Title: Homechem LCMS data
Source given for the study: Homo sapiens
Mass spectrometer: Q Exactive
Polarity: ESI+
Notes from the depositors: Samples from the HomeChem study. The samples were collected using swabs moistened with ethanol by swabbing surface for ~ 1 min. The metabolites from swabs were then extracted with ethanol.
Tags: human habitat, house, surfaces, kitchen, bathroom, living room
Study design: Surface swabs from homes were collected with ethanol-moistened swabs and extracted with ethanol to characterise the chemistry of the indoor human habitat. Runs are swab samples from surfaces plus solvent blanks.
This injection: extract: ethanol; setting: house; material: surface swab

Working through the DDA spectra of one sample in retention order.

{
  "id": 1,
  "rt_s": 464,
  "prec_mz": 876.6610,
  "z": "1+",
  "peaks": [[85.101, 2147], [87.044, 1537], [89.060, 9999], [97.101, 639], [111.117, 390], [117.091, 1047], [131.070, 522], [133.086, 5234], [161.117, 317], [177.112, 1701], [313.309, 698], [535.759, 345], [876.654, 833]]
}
Ion C44H94NO15+, likely [M+NH4]+ of C44H90O15; structure open.
Annotated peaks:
85.101 C6H13+
87.044 C4H7O2+
89.060 C4H9O2+
97.101 C7H13+
117.091 C6H13O2+
131.070 C6H11O3+
133.086 C6H13O3+
177.112 C8H17O4+
313.309 C20H41O2+
876.654 precursor
Candidates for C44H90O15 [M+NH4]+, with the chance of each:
CCCCCCCCCCCCCCCCOCCOCCOCCOCCOCCOCCOCCOCCOCCOCCOCCOCCOCCOCCO, p=0.43
none of these, p=0.57

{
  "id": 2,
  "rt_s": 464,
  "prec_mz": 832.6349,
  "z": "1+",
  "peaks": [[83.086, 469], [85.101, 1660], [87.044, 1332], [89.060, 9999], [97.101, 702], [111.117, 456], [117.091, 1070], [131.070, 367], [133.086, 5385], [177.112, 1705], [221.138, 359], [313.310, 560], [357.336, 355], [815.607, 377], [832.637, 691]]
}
Ion C42H90NO14+, likely [M+NH4]+ of C42H86O14; structure open. Likely class: Organooxygen compounds.
Annotated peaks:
83.086 C6H11+
85.101 C6H13+
87.044 C4H7O2+
89.060 C4H9O2+
97.101 C7H13+
111.117 C8H15+
117.091 C6H13O2+
133.086 C6H13O3+
177.112 C8H17O4+
313.310 C20H41O2+
832.637 precursor
Candidates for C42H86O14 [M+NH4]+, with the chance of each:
CCCCCCCCCCCCCCCCOCCOCCOCCOCCOCCOCCOCCOCCOCCOCCOCCOCCOCCO, p=0.30
none of these, p=0.70

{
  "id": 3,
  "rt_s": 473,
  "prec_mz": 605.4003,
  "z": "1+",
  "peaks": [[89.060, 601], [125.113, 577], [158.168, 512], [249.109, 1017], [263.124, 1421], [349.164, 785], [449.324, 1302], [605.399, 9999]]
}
Unassigned.

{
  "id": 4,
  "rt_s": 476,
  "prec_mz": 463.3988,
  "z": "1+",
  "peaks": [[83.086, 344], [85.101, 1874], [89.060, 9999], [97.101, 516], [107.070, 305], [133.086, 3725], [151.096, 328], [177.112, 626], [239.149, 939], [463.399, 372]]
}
Composition C26H55O6+; not identified further. Likely class: Organooxygen compounds.
Annotated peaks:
85.101 C6H13+
97.101 C7H13+
239.149 C10H23O6+
463.399 precursor

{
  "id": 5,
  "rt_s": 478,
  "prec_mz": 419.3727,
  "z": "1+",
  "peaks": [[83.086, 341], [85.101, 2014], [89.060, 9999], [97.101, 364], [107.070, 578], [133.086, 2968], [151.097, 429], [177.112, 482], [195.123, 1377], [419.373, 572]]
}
Composition C24H51O5+; not identified further.
Annotated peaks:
85.101 C6H13+
107.070 C4H11O3+
151.097 C6H15O4+
195.123 C8H19O5+
419.373 precursor

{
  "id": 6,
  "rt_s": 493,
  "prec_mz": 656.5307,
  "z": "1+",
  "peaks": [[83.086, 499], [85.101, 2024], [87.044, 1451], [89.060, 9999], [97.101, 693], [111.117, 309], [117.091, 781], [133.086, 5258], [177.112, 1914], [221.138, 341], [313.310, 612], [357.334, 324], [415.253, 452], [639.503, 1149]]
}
Composition C34H74NO10+; not identified further.
Annotated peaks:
83.086 C6H11+
85.101 C6H13+
87.044 C4H7O2+
97.101 C7H13+
117.091 C6H13O2+
313.310 C20H41O2+
415.253 C18H39O10+
639.503 C34H71O10+ (NH3 lost)

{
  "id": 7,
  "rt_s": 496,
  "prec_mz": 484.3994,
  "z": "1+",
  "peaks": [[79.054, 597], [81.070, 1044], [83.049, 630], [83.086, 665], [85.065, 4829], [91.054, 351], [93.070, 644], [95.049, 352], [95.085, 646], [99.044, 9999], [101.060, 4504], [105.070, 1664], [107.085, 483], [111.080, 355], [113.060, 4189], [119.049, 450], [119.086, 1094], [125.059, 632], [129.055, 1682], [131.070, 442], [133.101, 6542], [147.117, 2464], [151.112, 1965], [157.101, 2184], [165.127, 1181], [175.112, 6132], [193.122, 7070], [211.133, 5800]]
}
Composition C28H54NO5+; not identified further.
Annotated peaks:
79.054 C6H7+
81.070 C6H9+
83.049 C5H7O+
83.086 C6H11+
85.065 C5H9O+
93.070 C7H9+
95.085 C7H11+
99.044 C5H7O2+
101.060 C5H9O2+
105.070 C8H9+
107.085 C8H11+
113.060 C6H9O2+
119.049 C8H7O+
119.086 C9H11+
125.059 C7H9O2+
129.055 C6H9O3+
131.070 C6H11O3+
133.101 C10H13+
147.117 C11H15+
151.112 C10H15O+
157.101 C12H13+
165.127 C11H17O+
175.112 C12H15O+
193.122 C12H17O2+
211.133 C12H19O3+

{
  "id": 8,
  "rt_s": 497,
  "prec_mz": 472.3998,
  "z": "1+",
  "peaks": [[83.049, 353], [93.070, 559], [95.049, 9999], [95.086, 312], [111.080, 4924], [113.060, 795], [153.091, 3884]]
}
Precursor ion composition C27H54NO5+; no structure assigned.
Annotated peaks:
93.070 C7H9+
95.049 C6H7O+
111.080 C7H11O+
113.060 C6H9O2+
153.091 C9H13O2+

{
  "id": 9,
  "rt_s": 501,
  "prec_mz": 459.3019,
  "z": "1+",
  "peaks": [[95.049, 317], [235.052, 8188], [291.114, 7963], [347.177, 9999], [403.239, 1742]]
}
Ion C28H44O3P+, likely [M+H]+ of C28H43O3P; structure open. Likely class: Benzene and substituted derivatives.
Annotated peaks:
235.052 C12H12O3P+
291.114 C16H20O3P+
347.177 C20H28O3P+
403.239 C24H36O3P+ (C4H8 lost)
Candidates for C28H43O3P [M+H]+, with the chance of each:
bis(2,4-ditert-butylphenyl) hydrogen phosphite, CC(C)(C)c1ccc(OP(O)Oc2ccc(C(C)(C)C)cc2C(C)(C)C)c(C(C)(C)C)c1, p=0.49
bis(3,5-ditert-butylphenyl) hydrogen phosphite, CC(C)(C)c1cc(OP(O)Oc2cc(C(C)(C)C)cc(C(C)(C)C)c2)cc(C(C)(C)C)c1, p=0.03
bis(3,4-ditert-butylphenyl) hydrogen phosphite, CC(C)(C)c1ccc(OP(O)Oc2ccc(C(C)(C)C)c(C(C)(C)C)c2)cc1C(C)(C)C, p=0.03
none of these, p=0.45

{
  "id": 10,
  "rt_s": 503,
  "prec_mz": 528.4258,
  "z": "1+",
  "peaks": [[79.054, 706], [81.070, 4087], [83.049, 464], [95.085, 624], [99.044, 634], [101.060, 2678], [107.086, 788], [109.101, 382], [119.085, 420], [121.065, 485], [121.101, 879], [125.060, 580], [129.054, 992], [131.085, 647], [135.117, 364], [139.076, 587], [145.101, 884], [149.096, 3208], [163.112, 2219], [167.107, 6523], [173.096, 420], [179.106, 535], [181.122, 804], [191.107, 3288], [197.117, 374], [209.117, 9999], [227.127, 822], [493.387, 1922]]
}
Ion C30H58NO6+, likely [M+NH4]+ of C30H54O6; structure open.
Annotated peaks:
79.054 C6H7+
81.070 C6H9+
83.049 C5H7O+
95.085 C7H11+
99.044 C5H7O2+
101.060 C5H9O2+
107.086 C8H11+
119.085 C9H11+
121.065 C8H9O+
121.101 C9H13+
125.060 C7H9O2+
129.054 C6H9O3+
131.085 C10H11+
139.076 C8H11O2+
145.101 C11H13+
149.096 C10H13O+
163.112 C11H15O+
167.107 C10H15O2+
173.096 C12H13O+
179.106 C11H15O2+
181.122 C11H17O2+
191.107 C12H15O2+
209.117 C12H17O3+
227.127 C12H19O4+
493.387 C30H53O5+ (H2O + NH3 lost)

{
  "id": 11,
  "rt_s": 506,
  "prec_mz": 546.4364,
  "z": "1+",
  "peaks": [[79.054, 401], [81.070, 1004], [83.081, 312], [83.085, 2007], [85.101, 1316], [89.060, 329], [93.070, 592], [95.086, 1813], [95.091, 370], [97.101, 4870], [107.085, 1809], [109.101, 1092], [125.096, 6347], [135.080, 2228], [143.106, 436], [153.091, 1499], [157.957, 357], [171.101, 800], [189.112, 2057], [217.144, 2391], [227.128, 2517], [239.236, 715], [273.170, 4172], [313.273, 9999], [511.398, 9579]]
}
Ion C30H60NO7+, likely [M+NH4]+ of C30H56O7; structure open. Likely class: Glycerolipids.
Annotated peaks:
79.054 C6H7+
81.070 C6H9+
83.085 C6H11+
85.101 C6H13+
93.070 C7H9+
95.086 C7H11+
97.101 C7H13+
107.085 C8H11+
109.101 C8H13+
125.096 C8H13O+
135.080 C9H11O+
143.106 C8H15O2+
153.091 C9H13O2+
171.101 C9H15O3+
189.112 C9H17O4+
217.144 C11H21O4+
227.128 C12H19O4+
239.236 C16H31O+
273.170 C14H25O5+
313.273 C19H37O3+
511.398 C30H55O6+ (H2O + NH3 lost)
Candidates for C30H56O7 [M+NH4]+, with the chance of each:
CCCCCCCCCCCCCCCC(=O)OCC(CO)OC(=O)CCCCCCCC(=O)OCC (in silico), p=0.06
CCCCCCCCCCCCCCCC(=O)OC(CO)COC(=O)CCCCCCCC(=O)OCC (in silico), p=0.06
CCCCCCCCCCCCCCCC(=O)OCC(O)COC(=O)CCCCCCCC(=O)OCC (in silico), p=0.04
none of these, p=0.84

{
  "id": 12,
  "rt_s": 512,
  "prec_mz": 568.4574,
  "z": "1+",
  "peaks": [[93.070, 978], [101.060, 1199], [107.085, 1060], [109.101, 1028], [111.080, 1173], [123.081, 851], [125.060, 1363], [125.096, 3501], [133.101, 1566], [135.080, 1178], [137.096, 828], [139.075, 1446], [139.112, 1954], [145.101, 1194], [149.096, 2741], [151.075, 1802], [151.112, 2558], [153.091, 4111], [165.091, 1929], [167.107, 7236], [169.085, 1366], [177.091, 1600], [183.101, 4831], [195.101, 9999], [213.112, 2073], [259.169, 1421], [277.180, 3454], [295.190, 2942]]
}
Ion C33H62NO6+, likely [M+NH4]+ of C33H58O6; structure open.
Annotated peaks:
93.070 C7H9+
101.060 C5H9O2+
107.085 C8H11+
109.101 C8H13+
111.080 C7H11O+
123.081 C8H11O+
125.060 C7H9O2+
125.096 C8H13O+
133.101 C10H13+
135.080 C9H11O+
137.096 C9H13O+
139.075 C8H11O2+
139.112 C9H15O+
145.101 C11H13+
149.096 C10H13O+
151.075 C9H11O2+
151.112 C10H15O+
153.091 C9H13O2+
165.091 C10H13O2+
167.107 C10H15O2+
169.085 C9H13O3+
177.091 C11H13O2+
183.101 C10H15O3+
195.101 C11H15O3+
213.112 C11H17O4+
259.169 C17H23O2+
277.180 C17H25O3+
295.190 C17H27O4+

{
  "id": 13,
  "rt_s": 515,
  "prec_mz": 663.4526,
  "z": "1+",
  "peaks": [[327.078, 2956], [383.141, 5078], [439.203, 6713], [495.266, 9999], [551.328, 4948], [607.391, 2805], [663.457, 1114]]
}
No annotation.

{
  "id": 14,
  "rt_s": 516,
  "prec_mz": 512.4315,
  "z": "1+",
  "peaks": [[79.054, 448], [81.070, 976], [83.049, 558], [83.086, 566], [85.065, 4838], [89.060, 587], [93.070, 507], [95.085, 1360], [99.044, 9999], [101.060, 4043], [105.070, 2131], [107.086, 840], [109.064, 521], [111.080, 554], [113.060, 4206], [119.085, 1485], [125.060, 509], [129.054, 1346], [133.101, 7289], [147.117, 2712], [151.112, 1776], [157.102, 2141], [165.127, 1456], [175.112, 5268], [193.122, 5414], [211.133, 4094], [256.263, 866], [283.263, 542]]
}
Tentative composition C30H58NO5+.
Annotated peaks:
79.054 C6H7+
81.070 C6H9+
83.049 C5H7O+
83.086 C6H11+
85.065 C5H9O+
93.070 C7H9+
95.085 C7H11+
99.044 C5H7O2+
101.060 C5H9O2+
105.070 C8H9+
107.086 C8H11+
109.064 C7H9O+
111.080 C7H11O+
113.060 C6H9O2+
119.085 C9H11+
125.060 C7H9O2+
129.054 C6H9O3+
133.101 C10H13+
147.117 C11H15+
151.112 C10H15O+
157.102 C12H13+
165.127 C11H17O+
175.112 C12H15O+
193.122 C12H17O2+
211.133 C12H19O3+
256.263 C16H34NO+
283.263 C18H35O2+

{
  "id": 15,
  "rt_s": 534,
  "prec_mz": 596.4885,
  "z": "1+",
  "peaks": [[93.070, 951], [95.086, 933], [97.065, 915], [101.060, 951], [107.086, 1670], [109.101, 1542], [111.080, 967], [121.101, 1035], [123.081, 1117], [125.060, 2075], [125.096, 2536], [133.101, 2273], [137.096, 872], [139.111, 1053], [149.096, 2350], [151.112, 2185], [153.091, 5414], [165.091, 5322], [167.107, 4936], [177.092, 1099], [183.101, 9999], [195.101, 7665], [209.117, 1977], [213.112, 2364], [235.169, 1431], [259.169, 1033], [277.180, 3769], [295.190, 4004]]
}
Ion C35H66NO6+, likely [M+NH4]+ of C35H62O6; structure open.
Annotated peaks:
93.070 C7H9+
95.086 C7H11+
97.065 C6H9O+
101.060 C5H9O2+
107.086 C8H11+
109.101 C8H13+
111.080 C7H11O+
121.101 C9H13+
123.081 C8H11O+
125.060 C7H9O2+
125.096 C8H13O+
133.101 C10H13+
137.096 C9H13O+
139.111 C9H15O+
149.096 C10H13O+
151.112 C10H15O+
153.091 C9H13O2+
165.091 C10H13O2+
167.107 C10H15O2+
177.092 C11H13O2+
183.101 C10H15O3+
195.101 C11H15O3+
209.117 C12H17O3+
213.112 C11H17O4+
235.169 C15H23O2+
259.169 C17H23O2+
277.180 C17H25O3+
295.190 C17H27O4+

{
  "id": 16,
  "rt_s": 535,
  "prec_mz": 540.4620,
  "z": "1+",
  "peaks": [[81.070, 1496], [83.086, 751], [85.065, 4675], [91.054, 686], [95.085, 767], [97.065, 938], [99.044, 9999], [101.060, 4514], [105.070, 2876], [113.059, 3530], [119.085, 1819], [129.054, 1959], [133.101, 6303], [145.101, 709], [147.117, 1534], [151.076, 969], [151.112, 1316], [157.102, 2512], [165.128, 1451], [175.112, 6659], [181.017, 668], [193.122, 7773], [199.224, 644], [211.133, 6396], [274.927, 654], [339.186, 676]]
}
Tentative composition C32H62NO5+.
Annotated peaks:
81.070 C6H9+
83.086 C6H11+
85.065 C5H9O+
91.054 C7H7+
95.085 C7H11+
97.065 C6H9O+
99.044 C5H7O2+
101.060 C5H9O2+
105.070 C8H9+
113.059 C6H9O2+
119.085 C9H11+
129.054 C6H9O3+
133.101 C10H13+
145.101 C11H13+
147.117 C11H15+
151.076 C9H11O2+
151.112 C10H15O+
157.102 C12H13+
165.128 C11H17O+
175.112 C12H15O+
193.122 C12H17O2+
211.133 C12H19O3+

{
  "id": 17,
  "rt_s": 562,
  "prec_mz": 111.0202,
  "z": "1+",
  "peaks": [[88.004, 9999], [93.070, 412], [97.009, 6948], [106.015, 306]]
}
Unknown.

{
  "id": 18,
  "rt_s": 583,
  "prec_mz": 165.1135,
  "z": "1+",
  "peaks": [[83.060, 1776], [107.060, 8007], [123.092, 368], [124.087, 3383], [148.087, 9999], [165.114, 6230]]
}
Composition C8H13N4+; not identified further.
Annotated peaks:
83.060 C4H7N2+ (C4H6N2 lost)
107.060 C6H7N2+ (C2H6N2 lost)
124.087 C6H10N3+ (C2H3N lost)
148.087 C8H10N3+ (NH3 lost)
165.114 precursor

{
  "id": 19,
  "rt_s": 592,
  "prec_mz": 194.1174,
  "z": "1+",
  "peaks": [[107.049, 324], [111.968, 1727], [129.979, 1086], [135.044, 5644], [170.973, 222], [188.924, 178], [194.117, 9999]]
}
Composition C11H16NO2+; not identified further.
Annotated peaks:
107.049 C7H7O+ (C4H9NO lost)
135.044 C8H7O2+ (C3H9N lost)
194.117 precursor
Candidates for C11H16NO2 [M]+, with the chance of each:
(4-carboxyphenyl)methyl-trimethylazanium, C[N+](C)(C)Cc1ccc(C(=O)O)cc1, p=0.32
none of these, p=0.68
